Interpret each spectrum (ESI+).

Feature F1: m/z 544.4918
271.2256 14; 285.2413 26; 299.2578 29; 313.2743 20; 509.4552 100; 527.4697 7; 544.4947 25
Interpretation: DG 29:0, C32H62O5, [M+NH4]+; diacylglycerol by its class-specific fragments. Sum composition; the individual chains are not resolved. Retention time: 7.0 min.
Fragment ions: 544.4947: C32H66NO5+ precursor | 527.4697: C32H63O5+ (loss of NH3) | 509.4552: C32H61O4+ (loss of H2O + NH3) | 313.2743: C19H37O3+ | 299.2578: C18H35O3+ | 285.2413: C17H33O3+ | 271.2256: C16H31O3+

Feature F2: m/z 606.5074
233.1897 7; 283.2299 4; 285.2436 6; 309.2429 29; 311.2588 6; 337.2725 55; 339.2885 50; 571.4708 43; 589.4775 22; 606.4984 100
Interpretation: Lipid: DG 34:4 (C37H64O5, [M+NH4]+). Only the total of carbons and double bonds is known. Retention time: 7.0 min.
Fragment ions: 589.4775: C37H65O5+ (loss of NH3) | 571.4708: C37H63O4+ (loss of H2O + NH3) | 339.2885: C21H39O3+ | 337.2725: C21H37O3+ | 311.2588: C19H35O3+ | 309.2429: C19H33O3+ | 285.2436: C17H33O3+ | 233.1897: C16H25O+

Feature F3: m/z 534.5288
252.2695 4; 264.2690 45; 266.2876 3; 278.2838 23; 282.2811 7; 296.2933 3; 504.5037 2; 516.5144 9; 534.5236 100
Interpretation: Ion C35H68NO2+, likely [M+H-H2O]+ of C35H69NO3; structure open. Confidence 0.95. Retention time: 7.1 min.
Fragment ions: 534.5236: C35H68NO2+ precursor | 516.5144: C35H66NO+ (loss of H2O) | 296.2933: C19H38NO+ | 278.2838: C19H36N+ | 264.2690: C18H34N+ | 252.2695: C17H34N+

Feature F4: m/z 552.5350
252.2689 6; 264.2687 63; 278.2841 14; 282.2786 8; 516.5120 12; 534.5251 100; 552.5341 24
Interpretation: Head-group and chain ions give ceramide: Cer 18:1;O2/17:0, C35H69NO3, [M+H]+. Retention time: 7.1 min.
Fragment ions: 552.5341: C35H70NO3+ precursor | 534.5251: C35H68NO2+ (loss of H2O) | 516.5120: C35H66NO+ (loss of 2 H2O) | 282.2786: C18H36NO+ | 278.2841: C19H36N+ | 264.2687: C18H34N+ | 252.2689: C17H34N+

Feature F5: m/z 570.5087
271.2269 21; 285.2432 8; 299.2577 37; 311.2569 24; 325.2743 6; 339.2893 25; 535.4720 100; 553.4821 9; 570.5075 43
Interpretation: [M+NH4]+ of DG 31:1, C34H64O5 (rule-based lipid annotation). Sum composition; the individual chains are not resolved. Retention time: 7.1 min.
Fragment ions: 570.5075: C34H68NO5+ precursor | 553.4821: C34H65O5+ (loss of NH3) | 535.4720: C34H63O4+ (loss of H2O + NH3) | 339.2893: C21H39O3+ | 325.2743: C20H37O3+ | 311.2569: C19H35O3+ | 299.2577: C18H35O3+ | 285.2432: C17H33O3+ | 271.2269: C16H31O3+

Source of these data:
Sample origin: Homo sapiens
Sample: medium: delipidated serum DMEM; strain: HuH-7 Lok; genotype: empty vector control; time: 24 h; material: cultured hepatoma cells; treatment: oleic acid 200 uM; method: positive mode QTOF lipidomics
Title: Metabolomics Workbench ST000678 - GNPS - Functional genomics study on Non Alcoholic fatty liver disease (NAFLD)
